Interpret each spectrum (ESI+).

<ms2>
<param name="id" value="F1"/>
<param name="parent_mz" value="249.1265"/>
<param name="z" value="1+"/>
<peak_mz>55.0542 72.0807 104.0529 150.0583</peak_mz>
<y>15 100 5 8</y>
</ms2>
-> Level 2: C10H20N2O3S | [M+H]+ | CSCCC(NC(=O)C(N)C(C)C)C(=O)O. RT = 5.5 min Collision energy 50.
Fragment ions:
- 55.0542 C4H7+
- 72.0807 C4H10N+ valine immonium
- 104.0529 C4H10NS+
- 150.0583 C5H12NO2S+ (C5H9NO lost)

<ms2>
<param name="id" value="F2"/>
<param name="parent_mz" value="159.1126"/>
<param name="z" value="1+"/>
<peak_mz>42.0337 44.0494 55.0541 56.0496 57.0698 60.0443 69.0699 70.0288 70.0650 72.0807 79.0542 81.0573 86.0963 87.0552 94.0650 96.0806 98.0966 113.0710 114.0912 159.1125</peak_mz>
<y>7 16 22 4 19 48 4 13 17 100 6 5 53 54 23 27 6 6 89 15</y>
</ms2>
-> Ion formula C7H15N2O2+; adduct and structure open. Likely class: Carboxylic acids and derivatives. RT = 5.5 min Collision energy 50.
Fragment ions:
- 42.0337 C2H4N+
- 44.0494 C2H6N+
- 55.0541 C4H7+
- 56.0496 C3H6N+
- 57.0698 C4H9+
- 60.0443 C2H6NO+ (C5H9NO lost)
- 69.0699 C5H9+ (C2H6N2O2 lost)
- 70.0288 C3H4NO+ (C4H11NO lost)
- 70.0650 C4H8N+ (C3H7NO2 lost)
- 72.0807 C4H10N+ (C3H5NO2 lost)
- 79.0542 C6H7+ (CH8N2O2 lost)
- 86.0963 C5H12N+ (C2H3NO2 lost)
- 87.0552 C3H7N2O+ (C4H8O lost)
- 94.0650 C6H8N+ (CH7NO2 lost)
- 96.0806 C6H10N+ (CH5NO2 lost)
- 98.0966 C6H12N+ (CH3NO2 lost)
- 113.0710 C5H9N2O+ (C2H6O lost)
- 114.0912 C6H12NO+ (CH3NO lost)
- 159.1125 precursor

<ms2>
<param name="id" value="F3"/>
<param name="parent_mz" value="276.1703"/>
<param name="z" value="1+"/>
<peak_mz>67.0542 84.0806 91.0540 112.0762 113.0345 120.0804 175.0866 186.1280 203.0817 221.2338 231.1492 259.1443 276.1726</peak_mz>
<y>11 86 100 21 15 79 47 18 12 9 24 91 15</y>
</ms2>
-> Likely formula C15H21N3O2 ([M+H]+, ion C15H22N3O2+). Likely class: Carboxylic acids and derivatives. RT = 5.6 min Collision energy 50.
Candidates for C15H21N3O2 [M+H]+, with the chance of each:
- 3-(4-aminobutyl)-6-benzylpiperazine-2,5-dione, NCCCCC1NC(=O)C(Cc2ccccc2)NC1=O, p=0.17
- CC(C)(N)CC1NC(=O)C(Cc2ccccc2)NC1=O (in silico), p=0.05
- something else, p=0.78
Fragment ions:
- 67.0542 C5H7+
- 84.0806 C5H10N+
- 91.0540 C7H7+
- 112.0762 C6H10NO+
- 113.0345 C4H5N2O2+
- 120.0804 C8H10N+
- 175.0866 C10H11N2O+
- 186.1280 C13H16N+ (C2H6N2O2 lost)
- 203.0817 C11H11N2O2+ (C4H11N lost)
- 231.1492 C14H19N2O+ (CH3NO lost)
- 259.1443 C15H19N2O2+ (NH3 lost)
- 276.1726 precursor

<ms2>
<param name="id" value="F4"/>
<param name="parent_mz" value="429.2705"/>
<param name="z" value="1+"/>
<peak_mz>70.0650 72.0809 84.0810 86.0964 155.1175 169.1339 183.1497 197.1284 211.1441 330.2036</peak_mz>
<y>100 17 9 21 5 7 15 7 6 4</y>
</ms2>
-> Likely formula C20H36N4O6 ([M+H]+, ion C20H37N4O6+). RT = 5.5 min Collision energy 50.
Candidates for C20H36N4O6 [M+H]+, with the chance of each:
- CCC(C)C(NC(=O)C1CCCN1C(=O)C(N)C(C)C)C(=O)NC(C(=O)O)C(C)O (in silico), p=0.08
- CC(C)CC(NC(=O)C1CCCN1C(=O)C(N)C(C)C)C(=O)NC(C(=O)O)C(C)O (in silico), p=0.04
- something else, p=0.88
Fragment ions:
- 70.0650 C4H8N+
- 72.0809 C4H10N+
- 84.0810 C5H10N+
- 86.0964 C5H12N+
- 155.1175 C8H15N2O+
- 169.1339 C9H17N2O+
- 183.1497 C10H19N2O+
- 197.1284 C10H17N2O2+
- 211.1441 C11H19N2O2+

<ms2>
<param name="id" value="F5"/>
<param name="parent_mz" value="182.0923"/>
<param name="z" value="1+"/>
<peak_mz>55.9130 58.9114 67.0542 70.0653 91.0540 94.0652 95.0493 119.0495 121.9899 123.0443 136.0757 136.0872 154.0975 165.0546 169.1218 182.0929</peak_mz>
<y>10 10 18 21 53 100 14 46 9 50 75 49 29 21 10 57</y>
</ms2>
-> Likely formula C8H11N3O2 ([M+H]+, ion C8H12N3O2+). Likely class: Diazines. RT = 5.5 min Collision energy 50.
Candidates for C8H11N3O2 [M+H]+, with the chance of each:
- 2-amino-6-propan-2-ylpyrimidine-4-carboxylic acid, CC(C)c1cc(C(=O)O)nc(N)n1, p=0.31
- CCCc1cc(C(=O)O)nc(N)n1 (in silico), p=0.05
- something else, p=0.64
Fragment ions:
- 67.0542 C5H7+
- 70.0653 C4H8N+
- 91.0540 C7H7+ (CH5N3O2 lost)
- 94.0652 C6H8N+ (C2H4N2O2 lost)
- 95.0493 C6H7O+ (C2H5N3O lost)
- 123.0443 C7H7O2+ (CH5N3 lost)
- 136.0872 C7H10N3+ (CH2O2 lost)
- 154.0975 C7H12N3O+ (CO lost)
- 182.0929 precursor

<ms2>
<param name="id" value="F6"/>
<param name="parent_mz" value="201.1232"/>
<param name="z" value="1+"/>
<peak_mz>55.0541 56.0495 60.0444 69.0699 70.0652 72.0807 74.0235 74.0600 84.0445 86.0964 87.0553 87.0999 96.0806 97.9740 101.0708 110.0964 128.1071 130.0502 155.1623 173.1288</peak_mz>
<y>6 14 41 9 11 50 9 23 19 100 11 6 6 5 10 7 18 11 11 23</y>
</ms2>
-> Ion formula C9H17N2O3+; adduct and structure open. Likely class: Carboxylic acids and derivatives. RT = 5.5 min Collision energy 50.
Candidates, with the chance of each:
- CC(C)CC1N=C(O)C(CO)N=C1O as [M+H]+, p=0.15
- Cyclo-(Ile-Ser), CCC(C)C1NC(=O)C(CO)NC1=O as [M+H]+, p=0.07
- Serylleucine, CC(C)CC(NC(=O)C(N)CO)C(=O)O as [M+H-H2O]+, p=0.05
- Ser-Ile, CCC(C)C(NC(=O)C(N)CO)C(=O)O as [M+H-H2O]+, p=0.04
- something else, p=0.69
Fragment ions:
- 55.0541 C4H7+
- 56.0495 C3H6N+
- 60.0444 C2H6NO+
- 69.0699 C5H9+
- 70.0652 C4H8N+
- 72.0807 C4H10N+
- 74.0235 C2H4NO2+
- 74.0600 C3H8NO+
- 84.0445 C4H6NO+
- 86.0964 C5H12N+
- 87.0553 C3H7N2O+
- 96.0806 C6H10N+
- 101.0708 C4H9N2O+
- 110.0964 C7H12N+ (C2H5NO3 lost)
- 128.1071 C7H14NO+ (C2H3NO2 lost)
- 130.0502 C5H8NO3+ (C4H9N lost)
- 173.1288 C8H17N2O2+ (CO lost)

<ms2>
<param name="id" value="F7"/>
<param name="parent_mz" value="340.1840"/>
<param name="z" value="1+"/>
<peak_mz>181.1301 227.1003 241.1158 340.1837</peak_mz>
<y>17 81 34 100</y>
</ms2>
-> Likely formula C14H27N3O5 ([M+Na]+, ion C14H27N3NaO5+). RT = 5.6 min Collision energy 50.
Fragment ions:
- 181.1301 C8H18N2NaO+
- 227.1003 C8H16N2NaO4+
- 241.1158 C9H18N2NaO4+ (C5H9NO lost)
- 340.1837 precursor

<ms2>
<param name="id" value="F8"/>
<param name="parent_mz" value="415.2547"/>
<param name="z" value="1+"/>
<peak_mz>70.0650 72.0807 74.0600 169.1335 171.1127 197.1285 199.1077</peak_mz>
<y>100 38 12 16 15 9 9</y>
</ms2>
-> Likely formula C19H34N4O6 ([M+H]+, ion C19H35N4O6+). Likely class: Polypeptides. RT = 5.5 min Collision energy 50.
Candidates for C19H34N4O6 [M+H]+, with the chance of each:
- CC(C)C(NC(=O)C(NC(=O)C1CCCN1C(=O)C(N)C(C)O)C(C)C)C(=O)O (in silico), p=0.21
- something else, p=0.79
Fragment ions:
- 70.0650 C4H8N+
- 72.0807 C4H10N+
- 74.0600 C3H8NO+
- 169.1335 C9H17N2O+
- 171.1127 C8H15N2O2+
- 197.1285 C10H17N2O2+
- 199.1077 C9H15N2O3+

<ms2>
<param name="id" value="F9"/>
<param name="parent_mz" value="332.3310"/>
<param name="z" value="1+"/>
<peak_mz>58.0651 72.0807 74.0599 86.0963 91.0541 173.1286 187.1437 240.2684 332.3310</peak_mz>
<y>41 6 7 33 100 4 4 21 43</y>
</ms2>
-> [M]+ of C23H42N: Benzyl-dimethyl-tetradecylammonium, CCCCCCCCCCCCCC[N+](C)(C)Cc1ccccc1, or an isomer much like it. Likely class: Benzene and substituted derivatives. RT = 5.5 min Collision energy 50.
Candidates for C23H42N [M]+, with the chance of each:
- Benzyl-dimethyl-tetradecylammonium, CCCCCCCCCCCCCC[N+](C)(C)Cc1ccccc1, p=0.92
- something else, p=0.08
Fragment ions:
- 58.0651 C3H8N+
- 72.0807 C4H10N+
- 86.0963 C5H12N+
- 91.0541 C7H7+
- 240.2684 C16H34N+ (C7H8 lost)
- 332.3310 precursor

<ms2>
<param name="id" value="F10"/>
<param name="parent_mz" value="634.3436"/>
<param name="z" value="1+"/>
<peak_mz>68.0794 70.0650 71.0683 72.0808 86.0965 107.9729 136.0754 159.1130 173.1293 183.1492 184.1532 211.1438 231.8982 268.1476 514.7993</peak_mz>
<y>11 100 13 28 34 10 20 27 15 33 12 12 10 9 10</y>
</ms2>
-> Likely formula C31H47N5O9 ([M+H]+, ion C31H48N5O9+). RT = 5.6 min Collision energy 50.
Fragment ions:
- 70.0650 C4H8N+
- 72.0808 C4H10N+
- 86.0965 C5H12N+
- 136.0754 C8H10NO+
- 159.1130 C7H15N2O2+
- 173.1293 C8H17N2O2+
- 183.1492 C10H19N2O+
- 211.1438 C11H19N2O2+

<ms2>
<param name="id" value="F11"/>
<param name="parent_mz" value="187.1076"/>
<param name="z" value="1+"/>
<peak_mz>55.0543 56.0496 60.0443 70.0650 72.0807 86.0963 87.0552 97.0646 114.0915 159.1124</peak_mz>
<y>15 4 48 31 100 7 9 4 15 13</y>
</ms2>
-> Ion formula C8H15N2O3+; adduct and structure open. RT = 5.6 min Collision energy 50.
Fragment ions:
- 55.0543 C4H7+
- 56.0496 C3H6N+
- 60.0443 C2H6NO+
- 70.0650 C4H8N+
- 72.0807 C4H10N+
- 86.0963 C5H12N+
- 87.0552 C3H7N2O+
- 97.0646 C6H9O+ (C2H6N2O2 lost)
- 114.0915 C6H12NO+ (C2H3NO2 lost)
- 159.1124 C7H15N2O2+ (CO lost)

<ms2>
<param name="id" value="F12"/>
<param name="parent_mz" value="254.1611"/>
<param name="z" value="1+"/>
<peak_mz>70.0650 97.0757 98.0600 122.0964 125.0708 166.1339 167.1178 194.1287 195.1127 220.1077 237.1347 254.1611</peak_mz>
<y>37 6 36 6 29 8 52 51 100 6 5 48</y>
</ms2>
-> Ion formula C11H20N5O2+; adduct and structure open. Likely class: Carboxylic acids and derivatives. RT = 5.6 min Collision energy 50.
Fragment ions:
- 70.0650 C4H8N+
- 97.0757 C5H9N2+
- 98.0600 C5H8NO+
- 122.0964 C8H12N+
- 125.0708 C6H9N2O+
- 166.1339 C9H16N3+ (C2H4N2O2 lost)
- 167.1178 C9H15N2O+ (C2H5N3O lost)
- 194.1287 C10H16N3O+ (CH4N2O lost)
- 195.1127 C10H15N2O2+ (CH5N3 lost)
- 237.1347 C11H17N4O2+ (NH3 lost)
- 254.1611 precursor

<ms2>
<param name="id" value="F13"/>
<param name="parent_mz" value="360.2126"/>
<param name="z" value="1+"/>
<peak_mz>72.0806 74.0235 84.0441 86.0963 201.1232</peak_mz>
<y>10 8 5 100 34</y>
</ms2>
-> Likely formula C16H29N3O6 ([M+H]+, ion C16H30N3O6+). RT = 5.6 min Collision energy 50.
Fragment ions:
- 72.0806 C4H10N+
- 74.0235 C2H4NO2+
- 84.0441 C4H6NO+
- 86.0963 C5H12N+
- 201.1232 C9H17N2O3+

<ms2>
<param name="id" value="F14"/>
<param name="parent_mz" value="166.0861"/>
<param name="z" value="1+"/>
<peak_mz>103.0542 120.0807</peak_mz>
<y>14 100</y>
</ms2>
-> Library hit: Phenylalanine; C9H11NO2; [M+H]+; NC(Cc1ccccc1)C(=O)O. Compound class: Organic acids and derivatives / Carboxylic acids and derivatives. RT = 5.6 min Collision energy 50.
Fragment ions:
- 103.0542 C8H7+ (CH5NO2 lost)
- 120.0807 C8H10N+ (CH2O2 lost)

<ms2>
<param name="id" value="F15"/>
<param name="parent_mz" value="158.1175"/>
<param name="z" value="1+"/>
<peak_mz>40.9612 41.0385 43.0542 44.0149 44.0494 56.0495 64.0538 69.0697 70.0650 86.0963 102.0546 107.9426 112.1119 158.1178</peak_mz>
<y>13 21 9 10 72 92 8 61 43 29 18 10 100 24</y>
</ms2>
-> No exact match. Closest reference: Azepane-2-carboxylic acid, O=C(O)C1CCCCCN1 ([M+H]+ 144.1019), shifted by +14.0157 (+CH2). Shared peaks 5, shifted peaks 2. So [M+H]+ of C8H15NO2. Suggests one more CH2 (methylated form or homolog). The scaffold is a hypothesis. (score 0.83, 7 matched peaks). RT = 5.6 min Collision energy 50.
Fragment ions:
- 41.0385 C3H5+
- 43.0542 C3H7+
- 44.0494 C2H6N+
- 56.0495 C3H6N+
- 69.0697 C5H9+ (C3H7NO2 lost)
- 70.0650 C4H8N+ (C4H8O2 lost)
- 112.1119 C7H14N+ (CH2O2 lost)
- 158.1178 precursor

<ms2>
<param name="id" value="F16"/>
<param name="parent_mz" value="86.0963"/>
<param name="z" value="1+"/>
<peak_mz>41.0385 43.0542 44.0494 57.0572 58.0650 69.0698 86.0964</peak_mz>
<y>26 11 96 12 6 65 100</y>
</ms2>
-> Ion formula C5H12N+; adduct and structure open. May be an in-source fragment. RT = 5.6 min Collision energy 50.
Fragment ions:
- 41.0385 C3H5+ (C2H7N lost)
- 43.0542 C3H7+ (C2H5N lost)
- 44.0494 C2H6N+ (C3H6 lost)
- 58.0650 C3H8N+ (C2H4 lost)
- 69.0698 C5H9+ (NH3 lost)
- 86.0964 precursor

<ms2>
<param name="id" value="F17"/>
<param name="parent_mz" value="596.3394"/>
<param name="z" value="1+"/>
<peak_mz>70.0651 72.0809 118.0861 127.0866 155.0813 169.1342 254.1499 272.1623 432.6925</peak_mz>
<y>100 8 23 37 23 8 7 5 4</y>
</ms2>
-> Likely formula C27H45N7O8 ([M+H]+, ion C27H46N7O8+). Likely class: Polypeptides. RT = 5.5 min Collision energy 50.
Candidates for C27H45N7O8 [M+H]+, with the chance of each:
- CC(C)CC(NC(=O)C1CCCN1C(=O)CN)C(=O)NCC(=O)N1CCCC1C(=O)NC(C(=O)NCC(=O)O)C(C)C (in silico), p=0.10
- something else, p=0.90
Fragment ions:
- 70.0651 C4H8N+
- 72.0809 C4H10N+
- 118.0861 C5H12NO2+
- 127.0866 C6H11N2O+
- 155.0813 C7H11N2O2+
- 169.1342 C9H17N2O+
- 254.1499 C12H20N3O3+
- 272.1623 C13H18N7+

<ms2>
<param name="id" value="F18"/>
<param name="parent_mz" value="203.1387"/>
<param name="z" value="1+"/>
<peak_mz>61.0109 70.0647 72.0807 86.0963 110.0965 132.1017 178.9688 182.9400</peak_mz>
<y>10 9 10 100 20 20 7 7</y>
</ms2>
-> Ion formula C9H19N2O3+; adduct and structure open. Likely class: Carboxylic acids and derivatives. RT = 5.5 min Collision energy 50.
Fragment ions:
- 70.0647 C4H8N+
- 72.0807 C4H10N+
- 86.0963 C5H12N+
- 110.0965 C7H12N+ (C2H7NO3 lost)
- 132.1017 C6H14NO2+ (C3H5NO lost)

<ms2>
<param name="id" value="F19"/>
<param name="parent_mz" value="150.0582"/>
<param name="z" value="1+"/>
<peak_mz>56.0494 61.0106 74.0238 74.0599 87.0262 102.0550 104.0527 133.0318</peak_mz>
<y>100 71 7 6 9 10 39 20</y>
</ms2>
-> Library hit: Methionine; C5H11NO2S; [M+H]+; C(N)(CCSC)C(=O)O. RT = 5.6 min Collision energy 50.
Fragment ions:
- 56.0494 C3H6N+ (C2H6O2S lost)
- 61.0106 C2H5S+ (C3H7NO2 lost)
- 74.0238 C2H4NO2+ (C3H8S lost)
- 74.0599 C3H8NO+ (C2H4OS lost)
- 87.0262 C4H7S+ (CH5NO2 lost)
- 102.0550 C4H8NO2+ (CH4S lost)
- 104.0527 C4H10NS+ (CH2O2 lost)
- 133.0318 C5H9O2S+ (NH3 lost)

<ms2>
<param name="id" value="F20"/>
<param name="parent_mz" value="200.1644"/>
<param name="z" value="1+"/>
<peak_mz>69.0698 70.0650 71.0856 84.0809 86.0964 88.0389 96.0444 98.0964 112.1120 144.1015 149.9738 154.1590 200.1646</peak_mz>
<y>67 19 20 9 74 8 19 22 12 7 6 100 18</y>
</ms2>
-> Likely formula C11H21NO2 ([M+H]+, ion C11H22NO2+). RT = 5.5 min Collision energy 50.
Fragment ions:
- 69.0698 C5H9+
- 70.0650 C4H8N+
- 71.0856 C5H11+
- 84.0809 C5H10N+
- 86.0964 C5H12N+
- 88.0389 C3H6NO2+
- 96.0444 C5H6NO+
- 98.0964 C6H12N+
- 112.1120 C7H14N+ (C4H8O2 lost)
- 144.1015 C7H14NO2+ (C4H8 lost)
- 154.1590 C10H20N+ (CH2O2 lost)
- 200.1646 precursor

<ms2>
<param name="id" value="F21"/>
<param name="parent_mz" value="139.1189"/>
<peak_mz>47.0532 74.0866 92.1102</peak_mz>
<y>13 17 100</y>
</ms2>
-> Unassigned. RT = 5.6 min Collision energy 50.

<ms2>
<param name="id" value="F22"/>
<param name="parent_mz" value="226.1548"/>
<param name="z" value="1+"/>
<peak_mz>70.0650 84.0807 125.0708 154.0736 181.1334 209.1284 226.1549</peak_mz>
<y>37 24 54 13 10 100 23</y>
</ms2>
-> Ion formula C11H20N3O2+; adduct and structure open. Likely class: Carboxylic acids and derivatives. RT = 5.5 min Collision energy 50.
Fragment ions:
- 70.0650 C4H8N+
- 84.0807 C5H10N+
- 125.0708 C6H9N2O+
- 154.0736 C7H10N2O2+•
- 181.1334 C10H17N2O+ (CH3NO lost)
- 209.1284 C11H17N2O2+ (NH3 lost)
- 226.1549 precursor

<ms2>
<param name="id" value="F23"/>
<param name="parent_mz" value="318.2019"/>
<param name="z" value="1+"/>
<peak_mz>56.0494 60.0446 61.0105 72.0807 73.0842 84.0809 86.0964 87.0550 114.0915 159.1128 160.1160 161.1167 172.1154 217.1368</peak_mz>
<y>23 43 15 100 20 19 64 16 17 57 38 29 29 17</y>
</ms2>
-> Likely formula C14H27N3O5 ([M+H]+, ion C14H28N3O5+). RT = 5.5 min Collision energy 50.
Fragment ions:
- 56.0494 C3H6N+
- 60.0446 C2H6NO+
- 72.0807 C4H10N+
- 84.0809 C5H10N+
- 86.0964 C5H12N+
- 87.0550 C3H7N2O+
- 114.0915 C6H12NO+
- 159.1128 C7H15N2O2+
- 161.1167 C8H17O3+

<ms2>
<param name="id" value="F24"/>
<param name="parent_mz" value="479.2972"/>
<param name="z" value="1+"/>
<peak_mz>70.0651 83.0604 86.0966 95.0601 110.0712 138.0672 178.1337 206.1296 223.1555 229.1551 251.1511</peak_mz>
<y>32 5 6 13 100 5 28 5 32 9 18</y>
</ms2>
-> Ion formula C23H39N6O5+; adduct and structure open. Likely class: Polypeptides. RT = 5.6 min Collision energy 50.
Fragment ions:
- 70.0651 C4H8N+
- 83.0604 C4H7N2+
- 86.0966 C5H12N+
- 95.0601 C5H7N2+
- 110.0712 C5H8N3+
- 178.1337 C10H16N3+
- 223.1555 C11H19N4O+
- 229.1551 C11H21N2O3+
- 251.1511 C14H21NO3+•

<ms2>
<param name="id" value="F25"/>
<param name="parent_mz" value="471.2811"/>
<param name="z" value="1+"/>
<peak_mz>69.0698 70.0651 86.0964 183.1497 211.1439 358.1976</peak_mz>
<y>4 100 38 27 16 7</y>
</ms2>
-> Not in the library, but it fragments like diprotin A (CCC(C)C(N)C(=O)N1CCCC1C(=O)NC(C(=O)O)C(C)CC) offset by +129.0426 = +C5H7NO3. (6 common, 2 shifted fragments) That gives C22H38N4O7 ([M+H]+). Treat the relationship as a lead only. RT = 5.5 min Collision energy 50.
Fragment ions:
- 69.0698 C5H9+
- 70.0651 C4H8N+
- 86.0964 C5H12N+
- 183.1497 C10H19N2O+
- 211.1439 C11H19N2O2+
- 358.1976 C16H28N3O6+

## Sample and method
Instrument: Thermo Orbitrap Exploris 240
Sample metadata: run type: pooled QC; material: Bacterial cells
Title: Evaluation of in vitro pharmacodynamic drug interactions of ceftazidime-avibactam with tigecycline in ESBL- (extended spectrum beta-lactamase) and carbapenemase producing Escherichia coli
